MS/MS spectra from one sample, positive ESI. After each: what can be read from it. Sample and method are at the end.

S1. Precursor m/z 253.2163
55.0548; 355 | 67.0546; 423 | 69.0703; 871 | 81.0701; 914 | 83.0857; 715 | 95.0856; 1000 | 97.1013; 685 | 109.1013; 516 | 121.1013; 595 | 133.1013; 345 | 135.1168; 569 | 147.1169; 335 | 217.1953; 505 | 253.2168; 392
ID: The ion is C16H29O2+. Class: Fatty Acyls. Confidence 1.00. RT 5.8 min.
Peak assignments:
- 253.2168 precursor
- 217.1953 C16H25+ loss of 2 H2O
- 135.1168 C10H15+
- 133.1013 C10H13+
- 109.1013 C8H13+
- 97.1013 C7H13+
- 95.0856 C7H11+
- 83.0857 C6H11+
- 81.0701 C6H9+
- 69.0703 C5H9+
- 67.0546 C5H7+
- 55.0548 C4H7+

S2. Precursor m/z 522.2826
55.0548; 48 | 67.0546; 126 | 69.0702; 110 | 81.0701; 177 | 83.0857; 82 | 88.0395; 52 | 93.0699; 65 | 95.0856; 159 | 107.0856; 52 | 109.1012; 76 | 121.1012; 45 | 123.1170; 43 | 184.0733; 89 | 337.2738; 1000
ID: The ion is C24H45NO9P+. Class: Glycerophospholipids. Confidence 0.99. RT 5.8 min.
Peak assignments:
- 337.2738 C21H37O3+
- 184.0733 C5H15NO4P+
- 123.1170 C9H15+
- 109.1012 C8H13+
- 107.0856 C8H11+
- 95.0856 C7H11+
- 93.0699 C7H9+
- 88.0395 C3H6NO2+
- 83.0857 C6H11+
- 81.0701 C6H9+
- 69.0702 C5H9+
- 67.0546 C5H7+
- 55.0548 C4H7+

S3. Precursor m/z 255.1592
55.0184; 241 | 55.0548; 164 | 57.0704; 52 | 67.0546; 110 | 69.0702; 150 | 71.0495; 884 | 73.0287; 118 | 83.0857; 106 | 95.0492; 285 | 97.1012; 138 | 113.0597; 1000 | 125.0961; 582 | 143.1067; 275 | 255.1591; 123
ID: The ion is C14H23O4+. Confidence 0.98. RT 5.8 min.
Peak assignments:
- 255.1591 precursor
- 143.1067 C8H15O2+
- 125.0961 C8H13O+
- 113.0597 C6H9O2+
- 97.1012 C7H13+
- 95.0492 C6H7O+
- 83.0857 C6H11+
- 73.0287 C3H5O2+
- 71.0495 C4H7O+
- 69.0702 C5H9+
- 67.0546 C5H7+
- 57.0704 C4H9+
- 55.0548 C4H7+
- 55.0184 C3H3O+

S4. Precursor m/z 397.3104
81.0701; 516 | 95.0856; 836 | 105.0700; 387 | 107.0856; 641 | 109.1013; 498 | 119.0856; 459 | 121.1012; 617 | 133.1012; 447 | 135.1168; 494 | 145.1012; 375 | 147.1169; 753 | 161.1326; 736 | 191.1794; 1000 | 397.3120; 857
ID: The ion is C27H41O2+. Confidence 0.99. RT 5.8 min.
Peak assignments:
- 397.3120 precursor
- 191.1794 C14H23+
- 161.1326 C12H17+
- 147.1169 C11H15+
- 145.1012 C11H13+
- 135.1168 C10H15+
- 133.1012 C10H13+
- 119.0856 C9H11+
- 109.1013 C8H13+
- 107.0856 C8H11+
- 105.0700 C8H9+
- 95.0856 C7H11+
- 81.0701 C6H9+

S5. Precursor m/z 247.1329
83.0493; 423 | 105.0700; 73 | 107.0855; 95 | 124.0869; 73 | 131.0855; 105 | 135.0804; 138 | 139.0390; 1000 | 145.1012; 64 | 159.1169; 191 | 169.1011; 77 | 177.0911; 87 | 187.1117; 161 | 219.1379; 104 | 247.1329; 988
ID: The ion is C15H19O3+. Confidence 1.00. RT 5.8 min.
Peak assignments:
- 247.1329 precursor
- 219.1379 C14H19O2+ loss of CO
- 187.1117 C13H15O+ loss of C2H4O2
- 177.0911 C11H13O2+ loss of C4H6O
- 169.1011 C13H13+ loss of C2H6O3
- 159.1169 C12H15+ loss of C3H4O3
- 145.1012 C11H13+
- 139.0390 C7H7O3+
- 135.0804 C9H11O+
- 131.0855 C10H11+
- 107.0855 C8H11+
- 105.0700 C8H9+
- 83.0493 C5H7O+

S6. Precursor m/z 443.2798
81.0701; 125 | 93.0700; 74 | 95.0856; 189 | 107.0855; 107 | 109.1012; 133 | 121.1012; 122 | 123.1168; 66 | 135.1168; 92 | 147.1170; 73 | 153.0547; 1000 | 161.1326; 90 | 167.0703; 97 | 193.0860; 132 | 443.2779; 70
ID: The ion is C27H39O5+. Class: Prenol lipids. Confidence 1.00. RT 5.9 min.
Peak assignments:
- 443.2779 precursor
- 193.0860 C11H13O3+
- 167.0703 C9H11O3+
- 161.1326 C12H17+
- 153.0547 C8H9O3+
- 147.1170 C11H15+
- 135.1168 C10H15+
- 123.1168 C9H15+
- 109.1012 C8H13+
- 107.0855 C8H11+
- 95.0856 C7H11+
- 93.0700 C7H9+
- 81.0701 C6H9+

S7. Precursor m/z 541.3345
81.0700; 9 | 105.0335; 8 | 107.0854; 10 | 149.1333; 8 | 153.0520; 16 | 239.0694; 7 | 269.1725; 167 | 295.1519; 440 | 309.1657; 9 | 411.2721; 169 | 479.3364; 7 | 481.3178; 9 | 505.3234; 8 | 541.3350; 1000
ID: Unknown. RT 5.9 min.

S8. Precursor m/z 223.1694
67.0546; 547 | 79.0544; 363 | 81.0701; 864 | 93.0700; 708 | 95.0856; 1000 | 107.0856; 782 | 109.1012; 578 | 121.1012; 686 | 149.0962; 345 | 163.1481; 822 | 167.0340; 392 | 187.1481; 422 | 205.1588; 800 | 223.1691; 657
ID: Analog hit: 5-hydroxyculmorin | CC1(C)C(O)CCC2(C)C3C(O)CC2(C)C(O)C31 | [M+H-H2O]+ | delta -14.0157 | -CH2. Ion formula C14H23O2+. The scaffold is a hypothesis. RT 5.9 min.
Peak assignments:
- 223.1691 precursor
- 205.1588 C14H21O+ loss of H2O
- 187.1481 C14H19+ loss of 2 H2O
- 163.1481 C12H19+ loss of C2H4O2
- 149.0962 C10H13O+ loss of C4H10O
- 109.1012 C8H13+
- 107.0856 C8H11+
- 95.0856 C7H11+
- 93.0700 C7H9+
- 81.0701 C6H9+
- 79.0544 C6H7+
- 67.0546 C5H7+

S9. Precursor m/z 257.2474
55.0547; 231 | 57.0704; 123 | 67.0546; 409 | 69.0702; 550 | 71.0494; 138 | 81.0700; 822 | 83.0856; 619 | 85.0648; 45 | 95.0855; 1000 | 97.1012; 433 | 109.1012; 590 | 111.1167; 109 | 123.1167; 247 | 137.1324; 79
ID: The ion is C16H33O2+. Class: Fatty Acyls. Confidence 1.00. RT 6.0 min.
Candidates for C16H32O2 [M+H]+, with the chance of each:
- 9% 16-hydroxyhexadecan-2-one, CC(=O)CCCCCCCCCCCCCCO
- 8% OCCCCCCC=CCCCCCCCCO (in silico)
- 83% not listed
Peak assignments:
- 137.1324 C10H17+
- 123.1167 C9H15+
- 111.1167 C8H15+
- 109.1012 C8H13+
- 97.1012 C7H13+
- 95.0855 C7H11+
- 85.0648 C5H9O+
- 83.0856 C6H11+
- 81.0700 C6H9+
- 71.0494 C4H7O+
- 69.0702 C5H9+
- 67.0546 C5H7+
- 57.0704 C4H9+
- 55.0547 C4H7+

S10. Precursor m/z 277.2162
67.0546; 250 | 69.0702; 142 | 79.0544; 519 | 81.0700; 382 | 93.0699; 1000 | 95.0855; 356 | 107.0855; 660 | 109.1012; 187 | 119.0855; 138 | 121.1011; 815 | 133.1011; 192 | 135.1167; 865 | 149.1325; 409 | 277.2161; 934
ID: The ion is C18H29O2+. Confidence 1.00. RT 6.0 min.
Peak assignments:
- 277.2161 precursor
- 149.1325 C11H17+
- 135.1167 C10H15+
- 133.1011 C10H13+
- 119.0855 C9H11+
- 109.1012 C8H13+
- 107.0855 C8H11+
- 95.0855 C7H11+
- 93.0699 C7H9+
- 81.0700 C6H9+
- 79.0544 C6H7+
- 69.0702 C5H9+
- 67.0546 C5H7+

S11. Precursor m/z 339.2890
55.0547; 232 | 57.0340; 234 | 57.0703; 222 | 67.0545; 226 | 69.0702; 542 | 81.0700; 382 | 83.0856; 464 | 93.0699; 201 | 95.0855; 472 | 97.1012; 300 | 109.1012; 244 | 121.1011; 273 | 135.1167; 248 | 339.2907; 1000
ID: C21H39O3+; most likely C21H40O4 as [M+H-H2O]+. No structure assigned. Class: Glycerolipids. Confidence 0.97. RT 6.0 min.
Peak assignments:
- 339.2907 precursor
- 135.1167 C10H15+
- 109.1012 C8H13+
- 97.1012 C7H13+
- 95.0855 C7H11+
- 93.0699 C7H9+
- 83.0856 C6H11+
- 81.0700 C6H9+
- 69.0702 C5H9+
- 67.0545 C5H7+
- 57.0703 C4H9+
- 57.0340 C3H5O+
- 55.0547 C4H7+

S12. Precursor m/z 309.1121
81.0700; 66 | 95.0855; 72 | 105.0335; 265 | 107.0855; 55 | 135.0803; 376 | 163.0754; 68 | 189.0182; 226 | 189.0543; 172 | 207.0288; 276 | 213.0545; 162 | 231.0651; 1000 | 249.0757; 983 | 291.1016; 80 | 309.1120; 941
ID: C19H17O4+; most likely C19H16O4 as [M+H]+. No structure assigned. Confidence 0.98. RT 6.0 min.
Peak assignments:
- 309.1120 precursor
- 291.1016 C19H15O3+ loss of H2O
- 231.0651 C13H11O4+ loss of C6H6
- 213.0545 C13H9O3+ loss of C6H8O
- 189.0543 C11H9O3+
- 163.0754 C10H11O2+
- 135.0803 C9H11O+
- 107.0855 C8H11+
- 105.0335 C7H5O+
- 95.0855 C7H11+
- 81.0700 C6H9+

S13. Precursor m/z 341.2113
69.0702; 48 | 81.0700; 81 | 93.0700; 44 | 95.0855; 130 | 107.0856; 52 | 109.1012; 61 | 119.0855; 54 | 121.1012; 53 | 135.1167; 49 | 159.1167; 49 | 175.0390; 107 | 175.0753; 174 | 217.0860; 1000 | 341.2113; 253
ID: The ion is C22H29O3+. Confidence 1.00. RT 6.0 min.
Peak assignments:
- 341.2113 precursor
- 217.0860 C13H13O3+
- 175.0753 C11H11O2+
- 175.0390 C10H7O3+
- 159.1167 C12H15+
- 135.1167 C10H15+
- 119.0855 C9H11+
- 109.1012 C8H13+
- 107.0856 C8H11+
- 95.0855 C7H11+
- 93.0700 C7H9+
- 81.0700 C6H9+
- 69.0702 C5H9+

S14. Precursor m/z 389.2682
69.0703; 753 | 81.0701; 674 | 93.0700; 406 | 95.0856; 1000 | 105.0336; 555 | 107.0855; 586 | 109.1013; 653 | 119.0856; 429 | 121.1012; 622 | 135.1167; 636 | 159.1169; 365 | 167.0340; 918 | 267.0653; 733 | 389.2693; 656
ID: The ion is C24H37O4+. Confidence 0.96. RT 6.1 min.
Peak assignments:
- 389.2693 precursor
- 167.0340 C8H7O4+
- 159.1169 C12H15+
- 135.1167 C10H15+
- 119.0856 C9H11+
- 109.1013 C8H13+
- 107.0855 C8H11+
- 105.0336 C7H5O+
- 95.0856 C7H11+
- 93.0700 C7H9+
- 81.0701 C6H9+
- 69.0703 C5H9+

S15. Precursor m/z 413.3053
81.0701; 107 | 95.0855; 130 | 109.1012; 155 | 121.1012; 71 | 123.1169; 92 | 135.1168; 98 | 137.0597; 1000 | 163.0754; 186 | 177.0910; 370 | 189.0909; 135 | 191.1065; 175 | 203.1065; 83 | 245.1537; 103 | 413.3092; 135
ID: The ion is C27H41O3+. Class: Prenol lipids. Confidence 1.00. RT 6.1 min.
Candidates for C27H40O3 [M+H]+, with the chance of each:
- 18% CC(=CCCC1(C)CCc2cc(O)cc(C)c2O1)CCC=C(C)CCC(=O)C(C)C
- 9% CC(=CCCC1(C)CCc2cc(O)cc(C)c2O1)CCCC(C)C(=O)C=CC(C)C
- 6% CC(C)=CC(O)CC(C)=CCCC(C)=CCCC1(C)CCc2cc(O)cc(C)c2O1
- 5% CC(=CCCC1(C)CCc2cc(O)cc(C)c2O1)CCC=C(C)CCC1OC1(C)C
- 3% CC(=CCCC(C)=CCCC(C)=CCCC1(C)CCc2cc(O)cc(C)c2O1)CO
- 59% not listed
Peak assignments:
- 413.3092 precursor
- 245.1537 C16H21O2+
- 203.1065 C13H15O2+
- 191.1065 C12H15O2+
- 189.0909 C12H13O2+
- 177.0910 C11H13O2+
- 163.0754 C10H11O2+
- 137.0597 C8H9O2+
- 135.1168 C10H15+
- 123.1169 C9H15+
- 109.1012 C8H13+
- 95.0855 C7H11+
- 81.0701 C6H9+

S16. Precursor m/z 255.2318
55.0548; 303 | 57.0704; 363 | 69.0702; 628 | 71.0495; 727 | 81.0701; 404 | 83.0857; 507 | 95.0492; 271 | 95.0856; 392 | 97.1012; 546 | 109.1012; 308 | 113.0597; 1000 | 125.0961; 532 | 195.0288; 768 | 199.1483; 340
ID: The ion is C16H31O2+. Confidence 1.00. RT 6.1 min.
Peak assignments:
- 125.0961 C8H13O+
- 113.0597 C6H9O2+
- 109.1012 C8H13+
- 97.1012 C7H13+
- 95.0856 C7H11+
- 95.0492 C6H7O+
- 83.0857 C6H11+
- 81.0701 C6H9+
- 71.0495 C4H7O+
- 69.0702 C5H9+
- 57.0704 C4H9+
- 55.0548 C4H7+

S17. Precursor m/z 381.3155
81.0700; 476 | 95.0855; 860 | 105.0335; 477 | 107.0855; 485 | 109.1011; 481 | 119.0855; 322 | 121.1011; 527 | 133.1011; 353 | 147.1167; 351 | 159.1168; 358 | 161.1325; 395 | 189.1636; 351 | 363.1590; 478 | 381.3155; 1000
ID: Best ion formula, uncertain: C27H41O+. Confidence 0.76. RT 6.1 min.
Peak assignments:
- 381.3155 precursor
- 189.1636 C14H21+
- 161.1325 C12H17+
- 159.1168 C12H15+
- 147.1167 C11H15+
- 133.1011 C10H13+
- 119.0855 C9H11+
- 109.1011 C8H13+
- 107.0855 C8H11+
- 105.0335 C7H5O+
- 95.0855 C7H11+
- 81.0700 C6H9+

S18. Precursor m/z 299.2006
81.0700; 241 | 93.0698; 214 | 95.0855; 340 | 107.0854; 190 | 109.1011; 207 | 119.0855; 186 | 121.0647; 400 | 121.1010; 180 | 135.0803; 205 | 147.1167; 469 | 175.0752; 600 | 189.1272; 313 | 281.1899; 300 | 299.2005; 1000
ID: The ion is C20H27O2+. Confidence 1.00. RT 6.2 min.
Peak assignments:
- 299.2005 precursor
- 281.1899 C20H25O+ loss of H2O
- 189.1272 C13H17O+
- 175.0752 C11H11O2+
- 147.1167 C11H15+
- 135.0803 C9H11O+
- 121.0647 C8H9O+
- 119.0855 C9H11+
- 109.1011 C8H13+
- 107.0854 C8H11+
- 95.0855 C7H11+
- 93.0698 C7H9+
- 81.0700 C6H9+

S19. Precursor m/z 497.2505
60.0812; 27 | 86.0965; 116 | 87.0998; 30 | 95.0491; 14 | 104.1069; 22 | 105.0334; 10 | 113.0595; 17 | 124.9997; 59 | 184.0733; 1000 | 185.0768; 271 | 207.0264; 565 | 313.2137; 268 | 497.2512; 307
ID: Not annotated. RT 6.2 min.

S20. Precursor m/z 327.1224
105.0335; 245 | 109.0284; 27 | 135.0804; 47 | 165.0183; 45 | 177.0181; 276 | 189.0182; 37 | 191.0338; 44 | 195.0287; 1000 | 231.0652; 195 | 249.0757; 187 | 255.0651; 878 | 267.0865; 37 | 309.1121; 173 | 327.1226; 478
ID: The ion is C19H19O5+. Possibly formed in the source. Confidence 0.98. RT 6.2 min.
Peak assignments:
- 327.1226 precursor
- 309.1121 C19H17O4+ loss of H2O
- 255.0651 C15H11O4+ loss of C4H8O
- 249.0757 C13H13O5+ loss of C6H6
- 231.0652 C13H11O4+ loss of C6H8O
- 195.0287 C9H7O5+
- 191.0338 C10H7O4+
- 177.0181 C9H5O4+
- 165.0183 C8H5O4+
- 135.0804 C9H11O+
- 105.0335 C7H5O+

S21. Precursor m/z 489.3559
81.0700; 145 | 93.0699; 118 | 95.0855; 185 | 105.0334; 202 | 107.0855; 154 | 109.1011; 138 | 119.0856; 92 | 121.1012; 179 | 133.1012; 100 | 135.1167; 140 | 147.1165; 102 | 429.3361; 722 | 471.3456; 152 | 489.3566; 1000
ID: Best ion formula, uncertain: C30H49O5+. Confidence 0.82. RT 6.2 min.
Peak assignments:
- 489.3566 precursor
- 471.3456 C30H47O4+ loss of H2O
- 429.3361 C28H45O3+ loss of C2H4O2
- 147.1165 C11H15+
- 135.1167 C10H15+
- 133.1012 C10H13+
- 119.0856 C9H11+
- 109.1011 C8H13+
- 107.0855 C8H11+
- 105.0334 C7H5O+
- 95.0855 C7H11+
- 93.0699 C7H9+
- 81.0700 C6H9+

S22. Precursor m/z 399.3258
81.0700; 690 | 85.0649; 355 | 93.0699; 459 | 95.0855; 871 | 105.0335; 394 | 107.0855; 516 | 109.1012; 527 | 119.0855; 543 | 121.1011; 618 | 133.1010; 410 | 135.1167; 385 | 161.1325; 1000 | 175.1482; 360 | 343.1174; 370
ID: The ion is C27H43O2+. Confidence 0.98. RT 6.2 min.
Peak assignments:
- 175.1482 C13H19+
- 161.1325 C12H17+
- 135.1167 C10H15+
- 133.1010 C10H13+
- 119.0855 C9H11+
- 109.1012 C8H13+
- 107.0855 C8H11+
- 105.0335 C7H5O+
- 95.0855 C7H11+
- 93.0699 C7H9+
- 85.0649 C5H9O+
- 81.0700 C6H9+

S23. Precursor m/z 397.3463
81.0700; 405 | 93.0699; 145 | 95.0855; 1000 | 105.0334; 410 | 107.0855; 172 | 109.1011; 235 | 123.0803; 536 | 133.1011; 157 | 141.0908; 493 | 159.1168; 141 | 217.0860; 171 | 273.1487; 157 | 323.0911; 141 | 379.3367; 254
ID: The ion is C28H45O+. Class: Steroids and steroid derivatives. Confidence 0.99. RT 6.2 min.
Candidates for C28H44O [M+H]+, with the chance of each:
- 30% C=C(C)C(C)CCC(=C)C1CCC2C3CC=C4CC(O)CCC4(C)C3CCC12C
- 9% Vitamin D2, C=C1CCC(O)CC1=CC=C1CCCC2(C)C1CCC2C(C)C=CC(C)C(C)C
- 7% C=C(C)C(C=CCC1CCC2C3CC=C4CC(O)CCC4(C)C3CCC12C)CC
- 54% not listed
Peak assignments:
- 379.3367 C28H43+ loss of H2O
- 159.1168 C12H15+
- 133.1011 C10H13+
- 123.0803 C8H11O+
- 109.1011 C8H13+
- 107.0855 C8H11+
- 105.0334 C7H5O+
- 95.0855 C7H11+
- 93.0699 C7H9+
- 81.0700 C6H9+

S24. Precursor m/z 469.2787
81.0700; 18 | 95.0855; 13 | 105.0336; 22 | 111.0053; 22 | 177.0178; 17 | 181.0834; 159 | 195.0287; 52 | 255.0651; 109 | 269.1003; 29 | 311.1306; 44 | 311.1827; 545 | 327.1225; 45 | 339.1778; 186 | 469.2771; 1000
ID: Unknown. RT 6.3 min.

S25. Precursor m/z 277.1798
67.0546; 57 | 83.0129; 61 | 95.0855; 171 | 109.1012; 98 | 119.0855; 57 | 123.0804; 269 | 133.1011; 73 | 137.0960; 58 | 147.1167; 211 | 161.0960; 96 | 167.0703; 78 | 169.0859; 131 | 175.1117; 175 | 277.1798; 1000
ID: The ion is C17H25O3+. Confidence 1.00. RT 6.3 min.
Peak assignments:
- 277.1798 precursor
- 175.1117 C12H15O+
- 169.0859 C9H13O3+
- 167.0703 C9H11O3+
- 161.0960 C11H13O+
- 147.1167 C11H15+
- 137.0960 C9H13O+
- 133.1011 C10H13+
- 123.0804 C8H11O+
- 119.0855 C9H11+
- 109.1012 C8H13+
- 95.0855 C7H11+
- 83.0129 C4H3O2+
- 67.0546 C5H7+

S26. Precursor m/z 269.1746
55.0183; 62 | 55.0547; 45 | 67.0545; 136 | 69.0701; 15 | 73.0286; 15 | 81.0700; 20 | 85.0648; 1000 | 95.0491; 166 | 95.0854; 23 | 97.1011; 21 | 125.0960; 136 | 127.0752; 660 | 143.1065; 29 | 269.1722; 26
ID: The ion is C15H25O4+. Class: Fatty Acyls. Confidence 0.99. RT 6.3 min.
Peak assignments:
- 269.1722 precursor
- 127.0752 C7H11O2+
- 125.0960 C8H13O+
- 95.0491 C6H7O+
- 85.0648 C5H9O+
- 67.0545 C5H7+
- 55.0547 C4H7+
- 55.0183 C3H3O+

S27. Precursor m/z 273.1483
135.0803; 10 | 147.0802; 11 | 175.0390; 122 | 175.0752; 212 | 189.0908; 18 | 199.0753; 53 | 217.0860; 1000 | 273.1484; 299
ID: The ion is C17H21O3+. Confidence 0.99. RT 6.3 min.
Peak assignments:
- 273.1484 precursor
- 217.0860 C13H13O3+ loss of C4H8
- 199.0753 C13H11O2+ loss of C4H10O
- 175.0752 C11H11O2+ loss of C6H10O
- 175.0390 C10H7O3+ loss of C7H14

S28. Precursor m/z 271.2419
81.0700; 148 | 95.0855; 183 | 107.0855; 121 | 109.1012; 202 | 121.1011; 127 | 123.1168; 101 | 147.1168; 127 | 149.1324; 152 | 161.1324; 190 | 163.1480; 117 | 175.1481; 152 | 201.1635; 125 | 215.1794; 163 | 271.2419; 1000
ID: The ion is C20H31+. Confidence 1.00. RT 6.3 min.
Peak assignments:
- 271.2419 precursor
- 215.1794 C16H23+ loss of C4H8
- 201.1635 C15H21+ loss of C5H10
- 175.1481 C13H19+ loss of C7H12
- 163.1480 C12H19+
- 161.1324 C12H17+
- 149.1324 C11H17+
- 147.1168 C11H15+
- 123.1168 C9H15+
- 109.1012 C8H13+
- 107.0855 C8H11+
- 95.0855 C7H11+
- 81.0700 C6H9+

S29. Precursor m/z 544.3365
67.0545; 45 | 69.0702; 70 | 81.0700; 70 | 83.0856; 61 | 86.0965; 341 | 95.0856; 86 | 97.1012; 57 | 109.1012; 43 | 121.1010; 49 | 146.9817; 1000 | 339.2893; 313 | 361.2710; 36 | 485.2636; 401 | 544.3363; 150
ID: [M+Na]+ of LPC 18:1, C26H52NO7P. Confidence 0.90. RT 6.4 min.
Peak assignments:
- 544.3363 precursor
- 485.2636 C23H43NaO7P+ loss of C3H9N
- 339.2893 C21H39O3+
- 146.9817 C2H5NaO4P+
- 109.1012 C8H13+
- 97.1012 C7H13+
- 95.0856 C7H11+
- 86.0965 C5H12N+
- 83.0856 C6H11+
- 81.0700 C6H9+
- 69.0702 C5H9+
- 67.0545 C5H7+

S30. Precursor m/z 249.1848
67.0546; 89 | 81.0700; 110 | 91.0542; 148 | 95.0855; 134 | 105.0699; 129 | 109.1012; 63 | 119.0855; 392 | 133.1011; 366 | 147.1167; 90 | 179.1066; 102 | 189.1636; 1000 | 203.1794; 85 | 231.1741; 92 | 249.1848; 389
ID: The ion is C16H25O2+. Confidence 1.00. RT 6.4 min.
Peak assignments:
- 249.1848 precursor
- 231.1741 C16H23O+ loss of H2O
- 203.1794 C15H23+ loss of CH2O2
- 189.1636 C14H21+ loss of C2H4O2
- 179.1066 C11H15O2+ loss of C5H10
- 147.1167 C11H15+
- 133.1011 C10H13+
- 119.0855 C9H11+
- 109.1012 C8H13+
- 105.0699 C8H9+
- 95.0855 C7H11+
- 91.0542 C7H7+
- 81.0700 C6H9+
- 67.0546 C5H7+

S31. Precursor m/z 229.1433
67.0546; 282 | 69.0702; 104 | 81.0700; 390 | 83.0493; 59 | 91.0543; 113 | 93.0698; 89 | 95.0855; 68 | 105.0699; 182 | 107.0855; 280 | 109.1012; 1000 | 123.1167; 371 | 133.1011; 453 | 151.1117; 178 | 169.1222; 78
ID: The ion is C12H21O4+. Confidence 1.00. RT 6.4 min.
Peak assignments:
- 169.1222 C10H17O2+ loss of C2H4O2
- 151.1117 C10H15O+ loss of C2H6O3
- 133.1011 C10H13+ loss of C2H8O4
- 123.1167 C9H15+
- 109.1012 C8H13+
- 107.0855 C8H11+
- 105.0699 C8H9+
- 95.0855 C7H11+
- 93.0698 C7H9+
- 91.0543 C7H7+
- 83.0493 C5H7O+
- 81.0700 C6H9+
- 69.0702 C5H9+
- 67.0546 C5H7+

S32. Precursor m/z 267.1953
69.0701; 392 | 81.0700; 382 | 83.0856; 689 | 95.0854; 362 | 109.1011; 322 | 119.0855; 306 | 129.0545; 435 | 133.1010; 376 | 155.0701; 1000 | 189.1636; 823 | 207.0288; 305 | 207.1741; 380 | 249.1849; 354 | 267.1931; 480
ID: The ion is C16H27O3+. Confidence 0.99. RT 6.4 min.
Peak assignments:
- 267.1931 precursor
- 249.1849 C16H25O2+ loss of H2O
- 207.1741 C14H23O+ loss of C2H4O2
- 189.1636 C14H21+ loss of C2H6O3
- 155.0701 C8H11O3+
- 133.1010 C10H13+
- 129.0545 C6H9O3+
- 119.0855 C9H11+
- 109.1011 C8H13+
- 95.0854 C7H11+
- 83.0856 C6H11+
- 81.0700 C6H9+
- 69.0701 C5H9+

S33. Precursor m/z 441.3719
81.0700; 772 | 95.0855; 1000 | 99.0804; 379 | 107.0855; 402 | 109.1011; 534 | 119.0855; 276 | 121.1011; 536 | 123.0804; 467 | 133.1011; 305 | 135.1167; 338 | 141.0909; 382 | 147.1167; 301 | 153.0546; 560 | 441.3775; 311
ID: The ion is C30H49O2+. Class: Prenol lipids. Confidence 1.00. RT 6.4 min.
Candidates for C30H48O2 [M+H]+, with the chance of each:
- 8% allobetulone, CC1(C)CCC23CCC4(C)C(CCC5C6(C)CCC(=O)C(C)(C)C6CCC54C)C2C1OC3
- 4% Betulinaldehyde, C=C(C)C1CCC2(C=O)CCC3(C)C(CCC4C5(C)CCC(O)C(C)(C)C5CCC43C)C12
- 4% CC1(C)CCC23CCC4(C)C(CCC5C6(C)C(=O)CCC(C)(C)C6CCC54C)C2C1OC3
- 3% C=C(C=O)C1CCC2(C)CCC3(C)C(CCC4C5(C)CCC(O)C(C)(C)C5CCC43C)C12
- 81% not listed
Peak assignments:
- 441.3775 precursor
- 147.1167 C11H15+
- 141.0909 C8H13O2+
- 135.1167 C10H15+
- 133.1011 C10H13+
- 123.0804 C8H11O+
- 119.0855 C9H11+
- 109.1011 C8H13+
- 107.0855 C8H11+
- 99.0804 C6H11O+
- 95.0855 C7H11+
- 81.0700 C6H9+

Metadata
Source given for the study: environmental samples
MS platform: Q Exactive
Preparation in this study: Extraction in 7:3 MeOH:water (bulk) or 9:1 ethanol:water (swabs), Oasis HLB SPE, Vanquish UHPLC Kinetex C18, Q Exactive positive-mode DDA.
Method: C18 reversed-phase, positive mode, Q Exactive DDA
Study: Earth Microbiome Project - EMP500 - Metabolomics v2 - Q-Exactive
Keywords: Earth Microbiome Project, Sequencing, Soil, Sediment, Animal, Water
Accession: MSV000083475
